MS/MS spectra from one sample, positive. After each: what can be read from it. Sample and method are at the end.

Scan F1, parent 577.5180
577.5176 94 C37H69O4+ precursor
265.2518 17 C18H33O+
247.2414 8 C18H31+
239.2362 17 C16H31O+
221.2260 3
197.0804 4
165.1635 5 C12H21+
163.1476 5 C12H19+
151.1478 8 C11H19+
149.1321 11 C11H17+
137.1321 13 C10H17+
135.1166 21 C10H15+
125.1323 6 C9H17+
123.1165 29 C9H15+
121.1010 21 C9H13+
113.0957 5 C7H13O+
111.1167 19 C8H15+
109.1010 67 C8H13+
107.0854 7 C8H11+
99.1165 4
99.0802 4 C6H11O+
97.1010 41 C7H13+
95.0854 100 C7H11+
93.0697 7 C7H9+
85.1011 49 C6H13+
85.0646 4
83.0854 67 C6H11+
81.0698 61 C6H9+
79.0542 5 C6H7+
71.0855 63 C5H11+
69.0699 48 C5H9+
67.0543 37 C5H7+
57.0702 69 C4H9+
55.0546 14 C4H7+
Result: The ion is C37H69O4+. Likely class: Glycerolipids. Estimated probability 1.00. Observed at 23.5 min. Collision energy 27.5.

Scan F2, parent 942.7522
627.5358 13
603.5335 11 C39H71O4+
339.2903 24 C24H37N+•
313.2741 40 C19H37O3+
201.1633 25 C15H21+
173.1325 23 C13H17+
171.1161 11 C13H15+
161.1324 23 C12H17+
159.1167 26 C12H15+
147.1165 20 C11H15+
145.1013 36 C11H13+
135.1167 28 C10H15+
133.1011 35 C10H13+
131.0854 44 C10H11+
123.1168 27 C9H15+
121.1010 47 C9H13+
119.0857 42 C9H11+
117.0695 39 C9H9+
109.1011 60 C8H13+
107.0854 34 C8H11+
105.0697 34 C8H9+
102.1276 66
97.1012 27 C7H13+
95.0854 100 C7H11+
93.0696 41 C7H9+
91.0543 46 C7H7+
88.1118 46
85.1010 26 C6H13+
83.0854 41 C6H11+
81.0699 92 C6H9+
79.0542 30 C6H7+
71.0856 33 C5H11+
69.0700 34 C5H9+
67.0543 54 C5H7+
57.0702 36 C4H9+
55.0547 10 C4H7+
Result: The ion is C61H100NO6+. Estimated probability 1.00. Observed at 23.5 min. Collision energy 27.5.

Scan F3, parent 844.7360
601.5103 5
574.4875 4
573.4865 100 C37H65O4+
547.4708 52 C35H63O4+
545.4586 5
337.2732 4
311.2583 8 C19H35O3+
263.2362 10 C18H31O+
245.2250 5 C18H29+
237.2209 21 C16H29O+
219.2103 10 C16H27+
175.1479 3
163.1480 7 C12H19+
153.1271 3
151.1481 4
149.1322 12 C11H17+
137.1322 10 C10H17+
135.1165 21 C10H15+
133.1012 4
123.1166 18 C9H15+
121.1009 21 C9H13+
111.1166 10 C8H15+
111.0804 3
109.1011 23 C8H13+
107.0852 8 C8H11+
97.1010 18 C7H13+
95.0854 36 C7H11+
93.0697 10 C7H9+
83.0854 20 C6H11+
81.0698 35 C6H9+
79.0542 5 C6H7+
71.0856 4
69.0699 17 C5H9+
67.0543 20 C5H7+
57.0701 5 C4H9+
55.0546 6 C4H7+
Result: [M+NH4]+ of TG 50:4, C53H94O6 (rule-based lipid annotation). Observed at 23.6 min. Collision energy 27.5.

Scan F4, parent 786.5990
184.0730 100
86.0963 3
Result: The ion is C44H85NO8P+. Likely class: Glycerophospholipids. Estimated probability 1.00. Observed at 23.5 min. Collision energy 27.5.

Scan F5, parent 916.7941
617.5136 84 C39H69O5+
615.4964 19 C39H67O5+
603.5341 100 C39H71O4+
601.5196 31 C39H69O4+
339.2887 46 C21H39O3+
337.2732 17 C21H37O3+
279.2324 18 C18H31O2+
277.2155 18 C18H29O2+
265.2516 31 C18H33O+
261.2207 18 C18H29O+
233.2264 22 C17H29+
163.1483 17 C12H19+
149.1324 23 C11H17+
137.1324 18 C10H17+
135.1165 46 C10H15+
133.1009 16 C10H13+
123.1169 23 C9H15+
121.1009 45 C9H13+
111.1167 17 C8H15+
109.1010 58 C8H13+
107.0853 19 C8H11+
103.1312 9
102.1275 79
97.1010 36 C7H13+
95.0853 81 C7H11+
93.0700 19 C7H9+
88.1118 31
85.1012 15 C6H13+
83.0854 45 C6H11+
81.0697 78 C6H9+
79.0541 13 C6H7+
71.0855 25 C5H11+
69.0699 33 C5H9+
67.0545 27 C5H7+
57.0702 23 C4H9+
55.0545 12 C4H7+
Result: The ion is C57H106NO7+. Likely class: Glycerolipids. Estimated probability 0.98. Observed at 23.5 min. Collision energy 27.5.

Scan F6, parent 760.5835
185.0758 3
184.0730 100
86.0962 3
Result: Lipid PC 34:1 (C42H82NO8P, [M+H]+); chains and positions are not fixed. Estimated probability 0.94. Observed at 23.4 min. Collision energy 27.5.

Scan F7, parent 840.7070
623.4987 13
567.4388 18 C37H59O4+
495.4399 100 C31H59O4+
313.2726 15 C19H37O3+
311.2358 10 C22H31O+
239.2362 13 C16H31O+
201.1635 10 C15H21+
184.0732 20
183.1739 25 C12H23O+
173.1322 10 C13H17+
147.1168 10 C11H15+
145.1012 12 C11H13+
135.1165 12 C10H15+
133.1008 16 C10H13+
131.0853 19 C10H11+
123.1167 19 C9H15+
121.1009 20 C9H13+
119.0856 20 C9H11+
117.0696 13 C9H9+
109.1011 47 C8H13+
107.0856 13 C8H11+
105.0698 14 C8H9+
102.1277 12
97.1011 20 C7H13+
95.0854 73 C7H11+
93.0698 23 C7H9+
91.0542 12 C7H7+
85.1011 42 C6H13+
83.0854 28 C6H11+
81.0699 45 C6H9+
79.0542 15 C6H7+
71.0855 44 C5H11+
69.0698 17 C5H9+
67.0543 30 C5H7+
60.0810 16
57.0702 51 C4H9+
Result: The ion is C53H94NO6+. Likely class: Glycerolipids. Estimated probability 1.00. Observed at 23.5 min. Collision energy 27.5.

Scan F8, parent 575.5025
575.5018 78 C37H67O4+ precursor
263.2351 9
245.2252 3
239.2365 11 C16H31O+
197.0804 8 C10H13O4+
175.1474 7 C13H19+
163.1480 8 C12H19+
161.1322 6 C12H17+
151.1479 7 C11H19+
149.1326 10 C11H17+
147.1161 8 C11H15+
137.1323 18 C10H17+
135.1167 23 C10H15+
133.1008 6 C10H13+
123.1166 37 C9H15+
121.1008 26 C9H13+
119.0855 4 C9H11+
111.1167 14 C8H15+
111.0805 3
109.1010 57 C8H13+
107.0853 15 C8H11+
102.1275 5
99.1164 3
99.0800 3
97.1010 32 C7H13+
95.0854 100 C7H11+
93.0698 19 C7H9+
85.1011 33 C6H13+
83.0854 55 C6H11+
81.0698 95 C6H9+
79.0540 10 C6H7+
71.0855 45 C5H11+
69.0699 45 C5H9+
67.0544 51 C5H7+
57.0702 49 C4H9+
55.0546 13 C4H7+
Result: The ion is C37H67O4+. Estimated probability 0.99. Observed at 23.5 min. Collision energy 27.5.

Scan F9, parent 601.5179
601.5173 64 C39H69O4+ precursor
265.2523 12 C18H33O+
263.2372 9 C18H31O+
247.2416 6 C18H31+
245.2258 4 C18H29+
175.1483 7 C13H19+
163.1479 10 C12H19+
161.1321 7 C12H17+
153.1270 5 C10H17O+
151.1481 7 C11H19+
149.1322 17 C11H17+
147.1165 5 C11H15+
137.1321 10 C10H17+
135.1165 28 C10H15+
133.1011 12 C10H13+
123.1165 28 C9H15+
121.1009 31 C9H13+
119.0853 6 C9H11+
111.1166 14 C8H15+
109.1011 51 C8H13+
107.0853 19 C8H11+
105.0696 5 C8H9+
97.1010 31 C7H13+
97.0646 5 C6H9O+
95.0854 100 C7H11+
93.0698 24 C7H9+
91.0539 7 C7H7+
85.1010 5 C6H13+
83.0854 44 C6H11+
81.0698 91 C6H9+
79.0541 12 C6H7+
71.0855 10 C5H11+
69.0699 45 C5H9+
67.0543 60 C5H7+
57.0702 11 C4H9+
55.0546 17 C4H7+
Result: The ion is C39H69O4+. Likely class: Glycerolipids. Estimated probability 0.99. Observed at 23.5 min. Collision energy 27.5.

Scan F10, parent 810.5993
264.2671 2
184.0730 100
102.1276 3
88.1119 7 C5H14N+
86.0963 3
Result: C46H85NO8P+; most likely C46H84NO8P as [M+H]+. No structure assigned. Likely class: Glycerophospholipids. Estimated probability 0.96. Observed at 23.4 min. Collision energy 27.5.

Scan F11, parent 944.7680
647.5018 32 C43H67O4+
599.5024 72 C39H67O4+
337.2732 23 C21H37O3+
263.2365 25 C18H31O+
185.1319 12 C14H17+
175.1477 20 C13H19+
171.1162 15 C13H15+
163.1479 13 C12H19+
161.1323 23 C12H17+
159.1167 13 C12H15+
157.1007 11 C12H13+
149.1321 19 C11H17+
147.1166 27 C11H15+
145.1008 20 C11H13+
137.1325 14 C10H17+
135.1167 31 C10H15+
133.1011 38 C10H13+
131.0852 31 C10H11+
123.1165 38 C9H15+
121.1011 40 C9H13+
119.0854 36 C9H11+
117.0696 16 C9H9+
109.1010 55 C8H13+
107.0854 34 C8H11+
105.0697 33 C8H9+
97.1010 18 C7H13+
95.0854 95 C7H11+
93.0698 52 C7H9+
91.0541 32 C7H7+
83.0854 25 C6H11+
81.0698 100 C6H9+
79.0541 37 C6H7+
69.0699 30 C5H9+
67.0543 83 C5H7+
57.0702 14 C4H9+
55.0546 13 C4H7+
Result: triacylglycerol; TG 58:10; C61H98O6; [M+NH4]+. Observed at 23.5 min. Collision energy 27.5.

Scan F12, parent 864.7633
605.5490 15 C39H73O4+
591.4958 19 C37H67O5+
577.5178 30 C37H69O4+
551.5007 13 C35H67O4+
549.4835 4
341.3039 7 C21H41O3+
339.2885 9 C21H39O3+
313.2736 10 C19H37O3+
265.2507 7
239.2362 8 C16H31O+
235.0951 7
198.0834 23
197.0806 100 C10H13O4+
184.0730 8
163.1475 6 C12H19+
161.1320 9 C12H17+
149.1322 11 C11H17+
137.1321 11 C10H17+
135.1166 17 C10H15+
123.1166 18 C9H15+
121.1007 17 C9H13+
111.1166 8 C8H15+
109.1011 29 C8H13+
107.0853 7 C8H11+
102.1275 26
97.1010 12 C7H13+
95.0854 38 C7H11+
93.0696 6 C7H9+
88.1119 23
85.1009 8 C6H13+
83.0855 16 C6H11+
81.0698 29 C6H9+
71.0855 10 C5H11+
69.0699 16 C5H9+
67.0543 11 C5H7+
57.0701 14 C4H9+
Result: The ion is C53H102NO7+. Likely class: Glycerolipids. Estimated probability 0.92. Observed at 23.5 min. Collision energy 27.5.

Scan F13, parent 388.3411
241.1789 3
147.0649 100 C6H11O4+
133.0855 3
129.0544 87 C6H9O3+
113.1322 3
111.0439 21 C6H7O2+
102.1276 3
101.0595 16 C5H9O2+
89.0595 4
88.1121 4
71.0855 21 C5H11+
57.0702 13 C4H9+
Result: The ion is C22H46NO4+. Likely class: Fatty Acyls. Estimated probability 1.00. Observed at 23.6 min. Collision energy 27.5.

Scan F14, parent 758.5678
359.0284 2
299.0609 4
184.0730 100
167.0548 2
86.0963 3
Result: Fragments are those of a phosphatidylcholine. Mass fits PC 34:2, C42H80NO8P, as [M+H]+. Only the total of carbons and double bonds is known. Observed at 23.5 min. Collision energy 27.5.

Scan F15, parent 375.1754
188.0914 100 C8H14NO4+
170.0808 26 C8H12NO3+
152.0704 6 C8H10NO2+
Result: The ion is C16H27N2O8+. Estimated probability 0.97. Observed at 23.5 min. Collision energy 27.5.

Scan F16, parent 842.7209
601.5152 31
575.5034 42 C37H67O4+
571.4687 22
569.4509 20
547.4706 26 C35H63O4+
545.4561 34 C35H61O4+
543.4391 22 C35H59O4+
521.4559 51 C33H61O4+
337.2723 16 C21H37O3+
203.1790 26 C15H23+
163.1474 16 C12H19+
161.1318 16 C12H17+
149.1321 23 C11H17+
147.1165 20 C11H15+
135.1163 34 C10H15+
133.1007 22 C10H13+
131.0855 17 C10H11+
123.1165 40 C9H15+
121.1008 62 C9H13+
119.0853 22 C9H11+
111.1166 20 C8H15+
109.1010 67 C8H13+
107.0856 29 C8H11+
105.0697 23 C8H9+
97.1011 30 C7H13+
95.0854 100 C7H11+
93.0697 33 C7H9+
91.0539 19 C7H7+
85.1011 19 C6H13+
83.0854 50 C6H11+
81.0698 94 C6H9+
79.0541 21 C6H7+
71.0855 35 C5H11+
69.0699 32 C5H9+
67.0544 53 C5H7+
57.0701 34 C4H9+
Result: [M+NH4]+ of TG 50:5, C53H92O6 (rule-based lipid annotation). Observed at 23.6 min. Collision energy 27.5.

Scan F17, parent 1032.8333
184.0730 100
102.1275 6 C6H16N+
88.1120 3
86.0963 4 C5H12N+
Result: C62H115NO8P+; most likely C62H114NO8P as [M+H]+. No structure assigned. Likely class: Glycerophospholipids. Estimated probability 0.93. Observed at 23.4 min. Collision energy 27.5.

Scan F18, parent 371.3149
147.0649 73 C6H11O4+
129.0544 100 C6H9O3+
111.0439 35 C6H7O2+
101.0596 27 C5H9O2+
83.0489 2
71.0855 22 C5H11+
57.0702 15 C4H9+ (piece *CCCC)
Result: [M+H]+ of Di(2-ethylhexyl) adipate (C22H42O4); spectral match. CCCCC(CC)COC(=O)CCCCC(=O)OCC(CC)CCCC No standard was run, so an isomer is possible. Belongs to Fatty Acyls. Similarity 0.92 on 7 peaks. Observed at 23.5 min. Collision energy 27.5.

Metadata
Acquired on: Thermo Q Exactive Orbitrap
Study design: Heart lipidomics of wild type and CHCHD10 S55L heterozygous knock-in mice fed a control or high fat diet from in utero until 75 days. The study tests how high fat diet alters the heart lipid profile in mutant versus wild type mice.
Sample metadata: run type: pooled QC; method: positive mode; chromatography: Reversed phase; Imtakt Cadenza CD-C18 (150 x 2.1mm, 3um); treatment: Control Diet; sample source: Heart
Project: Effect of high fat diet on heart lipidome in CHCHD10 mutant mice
